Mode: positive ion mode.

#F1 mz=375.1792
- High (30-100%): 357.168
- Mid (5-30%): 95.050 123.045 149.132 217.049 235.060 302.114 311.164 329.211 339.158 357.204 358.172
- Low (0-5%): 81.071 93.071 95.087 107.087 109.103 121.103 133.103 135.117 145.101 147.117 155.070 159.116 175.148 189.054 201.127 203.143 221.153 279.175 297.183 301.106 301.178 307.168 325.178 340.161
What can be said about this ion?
C21H27O6+; most likely C21H26O6 as [M+H]+. No structure assigned. Observed at 328 s.
Peak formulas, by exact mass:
  357.168 = C21H25O5+ loss of H2O
  339.158 = C21H23O4+ loss of 2 H2O
  311.164 = C20H23O3+ loss of CH2O2 + H2O
  297.183 = C20H25O2+ loss of CH2O4
  235.060 = C12H11O5+ loss of C9H16O
  217.049 = C12H9O4+ loss of C9H18O2
  203.143 = C14H19O+ loss of C7H8O5
  189.054 = C11H9O3+ loss of C10H18O3
  149.132 = C11H17+

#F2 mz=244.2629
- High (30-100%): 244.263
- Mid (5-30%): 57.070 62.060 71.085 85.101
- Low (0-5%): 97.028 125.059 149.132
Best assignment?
Ion formula C15H34NO+; adduct and structure open. Observed at 328 s.
Peak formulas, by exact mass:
  244.263 = precursor
  85.101 = C6H13+ loss of C9H21NO
  71.085 = C5H11+ loss of C10H23NO
  62.060 = C2H8NO+ loss of C13H26
  57.070 = C4H9+ loss of C11H25NO

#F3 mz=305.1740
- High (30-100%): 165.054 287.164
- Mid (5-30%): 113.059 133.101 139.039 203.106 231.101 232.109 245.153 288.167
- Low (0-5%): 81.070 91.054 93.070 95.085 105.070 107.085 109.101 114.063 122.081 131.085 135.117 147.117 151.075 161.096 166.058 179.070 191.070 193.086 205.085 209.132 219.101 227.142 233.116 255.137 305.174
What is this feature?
Ion formula C18H25O4+; adduct and structure open. Observed at 329 s.
Peak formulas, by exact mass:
  305.174 = precursor
  287.164 = C18H23O3+ loss of H2O
  245.153 = C16H21O2+ loss of C2H4O2
  231.101 = C14H15O3+ loss of C4H10O
  205.085 = C12H13O3+ loss of C6H12O
  203.106 = C13H15O2+ loss of C5H10O2
  165.054 = C9H9O3+ loss of C9H16O
  139.039 = C7H7O3+ loss of C11H18O
  133.101 = C10H13+ loss of C8H12O4
  113.059 = C6H9O2+ loss of C12H16O2
  81.070 = C6H9+

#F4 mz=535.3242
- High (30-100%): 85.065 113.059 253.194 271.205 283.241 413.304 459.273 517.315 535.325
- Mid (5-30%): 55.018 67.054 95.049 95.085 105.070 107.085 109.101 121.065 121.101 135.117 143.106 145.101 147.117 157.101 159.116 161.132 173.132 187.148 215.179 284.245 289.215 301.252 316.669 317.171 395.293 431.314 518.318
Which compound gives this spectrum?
C30H47O8+; most likely C30H46O8 as [M+H]+. No structure assigned. Class: Steroids and steroid derivatives. Observed at 329 s.
Peak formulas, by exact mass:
  535.325 = precursor
  517.315 = C30H45O7+ loss of H2O
  459.273 = C27H39O6+ loss of C3H8O2
  431.314 = C27H43O4+ loss of C3H4O4
  413.304 = C27H41O3+ loss of C3H6O5
  395.293 = C27H39O2+ loss of C3H8O6
  301.252 = C21H33O+
  289.215 = C19H29O2+
  283.241 = C21H31+
  271.205 = C19H27O+
  253.194 = C19H25+
  215.179 = C16H23+
  187.148 = C14H19+
  173.132 = C13H17+
  161.132 = C12H17+
  159.116 = C12H15+
  157.101 = C12H13+
  147.117 = C11H15+
  145.101 = C11H13+
  143.106 = C8H15O2+
  135.117 = C10H15+
  121.101 = C9H13+
  121.065 = C8H9O+
  113.059 = C6H9O2+
  109.101 = C8H13+
  107.085 = C8H11+
  105.070 = C8H9+
  95.085 = C7H11+
  95.049 = C6H7O+
  85.065 = C5H9O+
  67.054 = C5H7+
  55.018 = C3H3O+

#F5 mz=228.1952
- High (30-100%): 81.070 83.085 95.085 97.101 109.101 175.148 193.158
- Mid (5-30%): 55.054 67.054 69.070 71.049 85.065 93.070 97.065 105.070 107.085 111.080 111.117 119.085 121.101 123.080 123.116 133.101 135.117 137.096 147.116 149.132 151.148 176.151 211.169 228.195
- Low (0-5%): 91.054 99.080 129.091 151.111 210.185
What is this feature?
Ion formula C13H26NO2+; adduct and structure open. Class: Fatty Acyls. Observed at 330 s.
Peak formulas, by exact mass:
  228.195 = precursor
  211.169 = C13H23O2+ loss of NH3
  193.158 = C13H21O+ loss of H2O + NH3
  175.148 = C13H19+ loss of 2 H2O + NH3
  151.148 = C11H19+ loss of C2H7NO2
  151.111 = C10H15O+ loss of C3H11NO
  149.132 = C11H17+ loss of C2H9NO2
  147.116 = C11H15+ loss of C2H11NO2
  135.117 = C10H15+ loss of C3H11NO2
  133.101 = C10H13+ loss of C3H13NO2
  129.091 = C7H13O2+ loss of C6H13N
  123.116 = C9H15+ loss of C4H11NO2
  123.080 = C8H11O+ loss of C5H15NO
  121.101 = C9H13+ loss of C4H13NO2
  119.085 = C9H11+ loss of C4H15NO2
  111.117 = C8H15+ loss of C5H11NO2
  111.080 = C7H11O+ loss of C6H15NO
  109.101 = C8H13+ loss of C5H13NO2
  107.085 = C8H11+ loss of C5H15NO2
  105.070 = C8H9+ loss of C5H17NO2
  97.101 = C7H13+ loss of C6H13NO2
  97.065 = C6H9O+ loss of C7H17NO
  95.085 = C7H11+ loss of C6H15NO2
  93.070 = C7H9+ loss of C6H17NO2
  91.054 = C7H7+ loss of C6H19NO2
  85.065 = C5H9O+ loss of C8H17NO
  83.085 = C6H11+ loss of C7H15NO2
  81.070 = C6H9+ loss of C7H17NO2
  71.049 = C4H7O+ loss of C9H19NO
  69.070 = C5H9+ loss of C8H17NO2
  67.054 = C5H7+ loss of C8H19NO2
  55.054 = C4H7+ loss of C9H19NO2

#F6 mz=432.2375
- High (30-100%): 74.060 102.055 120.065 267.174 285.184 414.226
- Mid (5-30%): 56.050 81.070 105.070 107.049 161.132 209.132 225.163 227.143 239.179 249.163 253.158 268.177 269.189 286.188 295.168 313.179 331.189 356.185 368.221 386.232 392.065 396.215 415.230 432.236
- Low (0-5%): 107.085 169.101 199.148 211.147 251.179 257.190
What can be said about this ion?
C24H34NO6+; most likely C24H33NO6 as [M+H]+. No structure assigned. Observed at 330 s.
Peak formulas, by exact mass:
  432.236 = precursor
  414.226 = C24H32NO5+ loss of H2O
  396.215 = C24H30NO4+ loss of 2 H2O
  386.232 = C23H32NO4+ loss of CH2O2
  368.221 = C23H30NO3+ loss of CH2O2 + H2O
  356.185 = C21H26NO4+ loss of C3H8O2
  331.189 = C20H27O4+ loss of C4H7NO2
  313.179 = C20H25O3+ loss of C4H9NO3
  295.168 = C20H23O2+ loss of C4H11NO4
  285.184 = C19H25O2+ loss of C5H9NO4
  269.189 = C19H25O+ loss of C5H9NO5
  267.174 = C19H23O+ loss of C5H11NO5
  257.190 = C18H25O+ loss of C6H9NO5
  253.158 = C18H21O+ loss of C6H13NO5
  251.179 = C19H23+ loss of C5H11NO6
  249.163 = C19H21+ loss of C5H13NO6
  239.179 = C18H23+ loss of C6H11NO6
  227.143 = C16H19O+
  225.163 = C17H21+
  211.147 = C16H19+
  209.132 = C16H17+
  199.148 = C15H19+
  169.101 = C13H13+
  161.132 = C12H17+
  120.065 = C4H10NO3+
  107.085 = C8H11+
  107.049 = C7H7O+
  105.070 = C8H9+
  102.055 = C4H8NO2+
  81.070 = C6H9+
  74.060 = C3H8NO+
  56.050 = C3H6N+

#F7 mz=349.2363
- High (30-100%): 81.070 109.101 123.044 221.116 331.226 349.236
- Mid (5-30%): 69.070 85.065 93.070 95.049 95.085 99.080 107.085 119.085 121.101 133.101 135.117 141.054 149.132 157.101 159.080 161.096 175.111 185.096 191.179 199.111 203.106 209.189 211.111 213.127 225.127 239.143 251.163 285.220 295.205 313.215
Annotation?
Ion formula C21H33O4+; adduct and structure open. Class: Prenol lipids. Observed at 331 s.
Peak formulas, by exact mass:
  349.236 = precursor
  331.226 = C21H31O3+ loss of H2O
  313.215 = C21H29O2+ loss of 2 H2O
  295.205 = C21H27O+ loss of 3 H2O
  285.220 = C20H29O+ loss of CH2O2 + H2O
  251.163 = C15H23O3+ loss of C6H10O
  221.116 = C13H17O3+ loss of C8H16O
  209.189 = C14H25O+ loss of C7H8O3
  203.106 = C13H15O2+ loss of C8H18O2
  191.179 = C14H23+ loss of C7H10O4
  185.096 = C13H13O+ loss of C8H20O3
  175.111 = C12H15O+ loss of C9H18O3
  161.096 = C11H13O+ loss of C10H20O3
  159.080 = C11H11O+ loss of C10H22O3
  157.101 = C12H13+ loss of C9H20O4
  149.132 = C11H17+
  141.054 = C7H9O3+
  135.117 = C10H15+
  133.101 = C10H13+
  123.044 = C7H7O2+
  121.101 = C9H13+
  119.085 = C9H11+
  109.101 = C8H13+
  107.085 = C8H11+
  99.080 = C6H11O+
  95.085 = C7H11+
  95.049 = C6H7O+
  93.070 = C7H9+
  85.065 = C5H9O+
  81.070 = C6H9+
  69.070 = C5H9+

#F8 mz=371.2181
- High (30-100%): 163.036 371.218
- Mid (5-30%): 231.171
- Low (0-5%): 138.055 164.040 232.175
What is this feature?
C21H32NaO4+; most likely C21H32O4 as [M+Na]+. No structure assigned. Observed at 332 s.
Candidates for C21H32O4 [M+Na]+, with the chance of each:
  6% ACTG toxin B, CC(C)=CCC=C(C)C1CCC(C)(O)C1CC1=C(O)CCC(O)C1=O
  6% CC(C)=CCCC(C)C1(O)CCC2(C)OC3=C(CC21)C(=O)C(O)CC3
  4% Tricycloalternarene I, CC(C)=CCCC(C)(O)C1CCC2(C)OC3=C(CC12)C(=O)C(O)CC3
  84% something else
Peak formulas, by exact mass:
  371.218 = precursor
  231.171 = C14H24NaO+ loss of C7H8O3
  163.036 = C7H8NaO3+

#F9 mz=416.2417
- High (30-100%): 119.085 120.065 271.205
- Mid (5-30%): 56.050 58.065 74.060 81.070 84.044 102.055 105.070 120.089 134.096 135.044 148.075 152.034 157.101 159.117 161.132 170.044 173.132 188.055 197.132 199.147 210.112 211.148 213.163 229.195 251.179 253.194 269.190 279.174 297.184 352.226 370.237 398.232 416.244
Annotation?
C24H34NO5+; most likely C24H33NO5 as [M+H]+. No structure assigned. Observed at 333 s.
Peak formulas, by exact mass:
  416.244 = precursor
  398.232 = C24H32NO4+ loss of H2O
  370.237 = C23H32NO3+ loss of CH2O2
  352.226 = C23H30NO2+ loss of CH2O2 + H2O
  297.184 = C20H25O2+ loss of C4H9NO3
  279.174 = C20H23O+ loss of C4H11NO4
  271.205 = C19H27O+ loss of C5H7NO4
  269.190 = C19H25O+ loss of C5H9NO4
  253.194 = C19H25+ loss of C5H9NO5
  251.179 = C19H23+ loss of C5H11NO5
  229.195 = C17H25+ loss of C7H9NO5
  213.163 = C16H21+
  211.148 = C16H19+
  210.112 = C11H16NO3+
  199.147 = C15H19+
  197.132 = C15H17+
  188.055 = C7H10NO5+
  173.132 = C13H17+
  170.044 = C7H8NO4+
  161.132 = C12H17+
  159.117 = C12H15+
  157.101 = C12H13+
  152.034 = C7H6NO3+
  148.075 = C9H10NO+
  135.044 = C8H7O2+
  134.096 = C9H12N+
  120.065 = C4H10NO3+
  119.085 = C9H11+
  105.070 = C8H9+
  102.055 = C4H8NO2+
  84.044 = C4H6NO+
  81.070 = C6H9+
  74.060 = C3H8NO+
  58.065 = C3H8N+
  56.050 = C3H6N+

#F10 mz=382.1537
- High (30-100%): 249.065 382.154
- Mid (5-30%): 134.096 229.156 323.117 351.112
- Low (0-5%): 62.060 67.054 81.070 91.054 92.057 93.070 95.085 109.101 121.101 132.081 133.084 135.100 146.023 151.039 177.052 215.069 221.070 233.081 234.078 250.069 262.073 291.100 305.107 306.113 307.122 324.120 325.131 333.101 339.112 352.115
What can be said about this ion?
[M+H]+ of C24H19N3O2. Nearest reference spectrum Benzomalvin-A, CN1C(=O)c2ccccc2-n2c(nc3ccccc3c2=O)C1Cc1ccccc1; the fit is partial, so an isomer is as likely. (Organoheterocyclic compounds > Pyrimidodiazepines). Observed at 333 s.
Peak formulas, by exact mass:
  382.154 = precursor
  351.112 = C23H15N2O2+ loss of CH5N
  333.101 = C23H13N2O+ loss of CH7NO
  323.117 = C22H15N2O+ loss of C2H5NO
  307.122 = C22H15N2+ loss of C2H5NO2
  305.107 = C22H13N2+ loss of C2H7NO2
  291.100 = C17H13N3O2+•
  249.065 = C15H9N2O2+ loss of C9H11N
  234.078 = C15H10N2O+•
  221.070 = C14H9N2O+ loss of C10H11NO
  134.096 = C9H12N+

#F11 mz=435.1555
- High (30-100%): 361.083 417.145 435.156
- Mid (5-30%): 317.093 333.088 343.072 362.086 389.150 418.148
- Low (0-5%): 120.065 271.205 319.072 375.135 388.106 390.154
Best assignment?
C23H28ClO6+; most likely C23H27ClO6 as [M+H]+. No structure assigned. Observed at 333 s.
Candidates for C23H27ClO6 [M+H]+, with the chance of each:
  8% chaetomugilin D, CCC(C)C=CC1=CC2=C(Cl)C(=O)C3(C)OC4(O)C(C)C(C)OC(=O)C4C3C2=CO1
  3% CCC(C)C=CC1=CC2=C(Cl)C(=O)C3OC4(O)C(C)C(C)OC(=O)C4(C)C3C2=CO1
  89% something else
Peak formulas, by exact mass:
  435.156 = precursor
  417.145 = C23H26ClO5+ loss of H2O
  389.150 = C22H26ClO4+ loss of CH2O2
  361.083 = C19H18ClO5+ loss of C4H10O
  333.088 = C18H18ClO4+ loss of C5H10O2
  317.093 = C18H18ClO3+ loss of C5H10O3

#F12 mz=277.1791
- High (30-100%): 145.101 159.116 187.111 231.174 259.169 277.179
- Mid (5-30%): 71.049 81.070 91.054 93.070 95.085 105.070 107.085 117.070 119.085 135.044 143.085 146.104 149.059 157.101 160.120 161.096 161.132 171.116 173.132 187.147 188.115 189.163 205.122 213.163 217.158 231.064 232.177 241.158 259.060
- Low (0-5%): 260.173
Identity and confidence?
Ion formula C17H25O3+; adduct and structure open. Observed at 335 s.
Peak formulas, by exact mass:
  277.179 = precursor
  259.169 = C17H23O2+ loss of H2O
  241.158 = C17H21O+ loss of 2 H2O
  231.174 = C16H23O+ loss of CH2O2
  217.158 = C15H21O+ loss of C2H4O2
  213.163 = C16H21+ loss of CH2O2 + H2O
  205.122 = C13H17O2+ loss of C4H8O
  189.163 = C14H21+ loss of C3H4O3
  187.147 = C14H19+ loss of C3H6O3
  187.111 = C13H15O+ loss of C4H10O2
  173.132 = C13H17+ loss of C4H8O3
  171.116 = C13H15+ loss of C4H10O3
  161.132 = C12H17+ loss of C5H8O3
  161.096 = C11H13O+ loss of C6H12O2
  159.116 = C12H15+ loss of C5H10O3
  157.101 = C12H13+ loss of C5H12O3
  149.059 = C9H9O2+ loss of C8H16O
  145.101 = C11H13+ loss of C6H12O3
  143.085 = C11H11+ loss of C6H14O3
  135.044 = C8H7O2+ loss of C9H18O
  119.085 = C9H11+ loss of C8H14O3
  117.070 = C9H9+ loss of C8H16O3
  107.085 = C8H11+ loss of C9H14O3
  105.070 = C8H9+ loss of C9H16O3
  95.085 = C7H11+ loss of C10H14O3
  93.070 = C7H9+ loss of C10H16O3
  91.054 = C7H7+ loss of C10H18O3
  81.070 = C6H9+ loss of C11H16O3
  71.049 = C4H7O+

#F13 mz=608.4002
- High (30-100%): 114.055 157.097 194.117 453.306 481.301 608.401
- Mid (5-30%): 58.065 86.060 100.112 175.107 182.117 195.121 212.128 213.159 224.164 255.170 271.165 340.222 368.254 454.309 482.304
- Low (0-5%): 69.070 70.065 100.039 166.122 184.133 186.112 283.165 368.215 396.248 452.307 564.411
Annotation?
C31H54N5O7+; most likely C31H53N5O7 as [M+H]+. No structure assigned. Class: Peptidomimetics. Observed at 335 s.
Candidates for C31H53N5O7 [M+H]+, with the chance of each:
  7% CCC(C)C1NC(=O)C2CCCN2C(=O)C(C(C)CC)OC(=O)CCNC(=O)C(C)N(C)C(=O)C(C(C)CC)N(C)C1=O
  6% CCC(C)C1N=C(O)C2CCCN2C(=O)C(CC(C)C)OC(=O)CCN=C(O)C(C)N(C)C(=O)C(C(C)CC)N(C)C1=O
  87% something else
Peak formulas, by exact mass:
  608.401 = precursor
  481.301 = C24H41N4O6+ loss of C7H13NO
  453.306 = C23H41N4O5+ loss of C8H13NO2
  368.254 = C19H34N3O4+
  340.222 = C17H30N3O4+
  271.165 = C13H23N2O4+
  255.170 = C13H23N2O3+
  224.164 = C13H22NO2+
  213.159 = C11H21N2O2+
  212.128 = C11H18NO3+
  194.117 = C11H16NO2+
  186.112 = C9H16NO3+
  184.133 = C10H18NO2+
  182.117 = C10H16NO2+
  175.107 = C7H15N2O3+
  157.097 = C7H13N2O2+
  114.055 = C5H8NO2+
  100.112 = C6H14N+
  86.060 = C4H8NO+
  70.065 = C4H8N+
  58.065 = C3H8N+

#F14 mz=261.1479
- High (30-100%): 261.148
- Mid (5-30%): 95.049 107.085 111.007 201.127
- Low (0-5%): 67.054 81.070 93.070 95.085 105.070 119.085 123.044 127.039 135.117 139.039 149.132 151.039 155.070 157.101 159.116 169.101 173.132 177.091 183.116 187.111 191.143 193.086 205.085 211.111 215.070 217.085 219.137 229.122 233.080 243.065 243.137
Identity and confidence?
Ion formula C16H21O3+; adduct and structure open. Observed at 335 s.
Peak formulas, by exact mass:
  261.148 = precursor
  243.137 = C16H19O2+ loss of H2O
  229.122 = C15H17O2+ loss of CH4O
  219.137 = C14H19O2+ loss of C2H2O
  217.085 = C13H13O3+ loss of C3H8
  211.111 = C15H15O+ loss of CH6O2
  205.085 = C12H13O3+ loss of C4H8
  201.127 = C14H17O+ loss of C2H4O2
  193.086 = C11H13O3+ loss of C5H8
  191.143 = C13H19O+ loss of C3H2O2
  187.111 = C13H15O+ loss of C3H6O2
  183.116 = C14H15+ loss of C2H6O3
  177.091 = C11H13O2+ loss of C5H8O
  173.132 = C13H17+ loss of C3H4O3
  169.101 = C13H13+ loss of C3H8O3
  159.116 = C12H15+ loss of C4H6O3
  157.101 = C12H13+ loss of C4H8O3
  155.070 = C8H11O3+ loss of C8H10
  151.039 = C8H7O3+ loss of C8H14
  149.132 = C11H17+ loss of C5H4O3
  139.039 = C7H7O3+ loss of C9H14
  135.117 = C10H15+ loss of C6H6O3
  127.039 = C6H7O3+ loss of C10H14
  123.044 = C7H7O2+ loss of C9H14O
  119.085 = C9H11+ loss of C7H10O3
  111.007 = C5H3O3+ loss of C11H18
  107.085 = C8H11+ loss of C8H10O3
  105.070 = C8H9+ loss of C8H12O3
  95.085 = C7H11+ loss of C9H10O3
  95.049 = C6H7O+ loss of C10H14O2
  93.070 = C7H9+ loss of C9H12O3
  81.070 = C6H9+ loss of C10H12O3
  67.054 = C5H7+ loss of C11H14O3

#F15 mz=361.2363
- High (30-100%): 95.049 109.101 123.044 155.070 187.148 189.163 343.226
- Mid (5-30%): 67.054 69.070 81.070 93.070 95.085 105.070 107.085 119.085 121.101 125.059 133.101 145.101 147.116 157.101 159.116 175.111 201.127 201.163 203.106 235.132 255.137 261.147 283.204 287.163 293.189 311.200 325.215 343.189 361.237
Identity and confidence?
Ion formula C22H33O4+; adduct and structure open. Class: Prenol lipids. Observed at 336 s.
Peak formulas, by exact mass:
  361.237 = precursor
  343.226 = C22H31O3+ loss of H2O
  325.215 = C22H29O2+ loss of 2 H2O
  311.200 = C21H27O2+ loss of CH6O2
  293.189 = C21H25O+ loss of CH8O3
  287.163 = C18H23O3+ loss of C4H10O
  283.204 = C20H27O+ loss of C2H6O3
  261.147 = C16H21O3+ loss of C6H12O
  235.132 = C14H19O3+ loss of C8H14O
  203.106 = C13H15O2+ loss of C9H18O2
  201.163 = C15H21+ loss of C7H12O4
  201.127 = C14H17O+ loss of C8H16O3
  189.163 = C14H21+ loss of C8H12O4
  187.148 = C14H19+ loss of C8H14O4
  175.111 = C12H15O+ loss of C10H18O3
  159.116 = C12H15+
  157.101 = C12H13+
  155.070 = C8H11O3+
  147.116 = C11H15+
  145.101 = C11H13+
  133.101 = C10H13+
  125.059 = C7H9O2+
  123.044 = C7H7O2+
  121.101 = C9H13+
  119.085 = C9H11+
  109.101 = C8H13+
  107.085 = C8H11+
  105.070 = C8H9+
  95.085 = C7H11+
  95.049 = C6H7O+
  93.070 = C7H9+
  81.070 = C6H9+
  69.070 = C5H9+
  67.054 = C5H7+

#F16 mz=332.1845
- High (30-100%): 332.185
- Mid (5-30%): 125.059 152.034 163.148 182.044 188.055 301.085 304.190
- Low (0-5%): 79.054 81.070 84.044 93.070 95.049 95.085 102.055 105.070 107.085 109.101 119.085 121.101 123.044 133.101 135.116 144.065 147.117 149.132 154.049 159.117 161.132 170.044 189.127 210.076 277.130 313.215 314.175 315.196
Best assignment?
Ion formula C19H26NO4+; adduct and structure open. Observed at 336 s.
Peak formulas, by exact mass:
  332.185 = precursor
  314.175 = C19H24NO3+ loss of H2O
  304.190 = C18H26NO3+ loss of CO
  277.130 = C15H19NO4+•
  210.076 = C10H12NO4+ loss of C9H14
  189.127 = C13H17O+ loss of C6H9NO3
  182.044 = C8H8NO4+ loss of C11H18
  170.044 = C7H8NO4+ loss of C12H18
  163.148 = C12H19+ loss of C7H7NO4
  161.132 = C12H17+ loss of C7H9NO4
  159.117 = C12H15+ loss of C7H11NO4
  154.049 = C7H8NO3+ loss of C12H18O
  152.034 = C7H6NO3+ loss of C12H20O
  149.132 = C11H17+ loss of C8H9NO4
  147.117 = C11H15+ loss of C8H11NO4
  144.065 = C6H10NO3+ loss of C13H16O
  135.116 = C10H15+ loss of C9H11NO4
  133.101 = C10H13+ loss of C9H13NO4
  125.059 = C7H9O2+
  123.044 = C7H7O2+
  121.101 = C9H13+
  119.085 = C9H11+
  109.101 = C8H13+
  107.085 = C8H11+
  105.070 = C8H9+
  102.055 = C4H8NO2+
  95.085 = C7H11+
  95.049 = C6H7O+
  93.070 = C7H9+
  84.044 = C4H6NO+
  81.070 = C6H9+
  79.054 = C6H7+

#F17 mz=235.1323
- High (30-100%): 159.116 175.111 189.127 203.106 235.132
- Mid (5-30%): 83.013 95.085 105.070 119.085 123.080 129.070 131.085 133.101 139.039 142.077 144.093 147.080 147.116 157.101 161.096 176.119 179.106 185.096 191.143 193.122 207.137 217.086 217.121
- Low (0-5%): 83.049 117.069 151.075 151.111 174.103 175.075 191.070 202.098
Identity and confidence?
Ion formula C14H19O3+; adduct and structure open. Class: Pyrans. Observed at 337 s.
Peak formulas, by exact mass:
  235.132 = precursor
  217.121 = C14H17O2+ loss of H2O
  207.137 = C13H19O2+ loss of CO
  203.106 = C13H15O2+ loss of CH4O
  202.098 = C13H14O2+•
  193.122 = C12H17O2+ loss of C2H2O
  191.143 = C13H19O+ loss of CO2
  191.070 = C11H11O3+ loss of C3H8
  189.127 = C13H17O+ loss of CH2O2
  185.096 = C13H13O+ loss of CH6O2
  179.106 = C11H15O2+ loss of C3H4O
  176.119 = C12H16O+•
  175.111 = C12H15O+ loss of C2H4O2
  175.075 = C11H11O2+ loss of C3H8O
  174.103 = C12H14O+•
  161.096 = C11H13O+ loss of C3H6O2
  159.116 = C12H15+ loss of C2H4O3
  157.101 = C12H13+ loss of C2H6O3
  151.111 = C10H15O+ loss of C4H4O2
  151.075 = C9H11O2+ loss of C5H8O
  147.116 = C11H15+ loss of C3H4O3
  147.080 = C10H11O+ loss of C4H8O2
  144.093 = C11H12+•
  142.077 = C11H10+•
  139.039 = C7H7O3+ loss of C7H12
  133.101 = C10H13+ loss of C4H6O3
  131.085 = C10H11+ loss of C4H8O3
  129.070 = C10H9+ loss of C4H10O3
  123.080 = C8H11O+ loss of C6H8O2
  119.085 = C9H11+ loss of C5H8O3
  117.069 = C9H9+ loss of C5H10O3
  105.070 = C8H9+ loss of C6H10O3
  95.085 = C7H11+ loss of C7H8O3
  83.049 = C5H7O+ loss of C9H12O2
  83.013 = C4H3O2+ loss of C10H16O

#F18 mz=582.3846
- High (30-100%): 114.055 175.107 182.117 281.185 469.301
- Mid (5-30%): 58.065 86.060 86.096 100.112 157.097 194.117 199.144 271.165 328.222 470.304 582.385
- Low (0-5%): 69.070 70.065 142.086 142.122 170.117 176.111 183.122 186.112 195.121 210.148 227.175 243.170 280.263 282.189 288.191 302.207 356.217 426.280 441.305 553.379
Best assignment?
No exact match. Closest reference: Destruxin B1, CCC(C)C1NC(=O)C2CCCCN2C(=O)C(CC(C)C)OC(=O)CCNC(=O)C(C)N(C)C(=O)C(C(C)C)N(C)C1=O ([M+H]+ 608.4018), shifted by -26.0157 (-C2H2). (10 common, 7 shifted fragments) Formula C29H51N5O7, [M+H]+. Treat the relationship as a lead only. Observed at 337 s.
Peak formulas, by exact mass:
  582.385 = precursor
  469.301 = C23H41N4O6+ loss of C6H11NO
  441.305 = C22H41N4O5+ loss of C7H11NO2
  328.222 = C16H30N3O4+
  288.191 = C13H26N3O4+
  271.165 = C13H23N2O4+
  243.170 = C12H23N2O3+
  199.144 = C10H19N2O2+
  182.117 = C10H16NO2+
  175.107 = C7H15N2O3+
  157.097 = C7H13N2O2+
  114.055 = C5H8NO2+
  86.096 = C5H12N+
  86.060 = C4H8NO+
  58.065 = C3H8N+

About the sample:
MS platform: Q Exactive
Study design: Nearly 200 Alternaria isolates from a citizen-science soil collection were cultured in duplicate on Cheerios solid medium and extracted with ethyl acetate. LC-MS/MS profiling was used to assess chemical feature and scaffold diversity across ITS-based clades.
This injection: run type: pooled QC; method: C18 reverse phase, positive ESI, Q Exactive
Title: Chemical and Genetic Fungal Diversity
Keywords: LCMS, ALTERNARIA
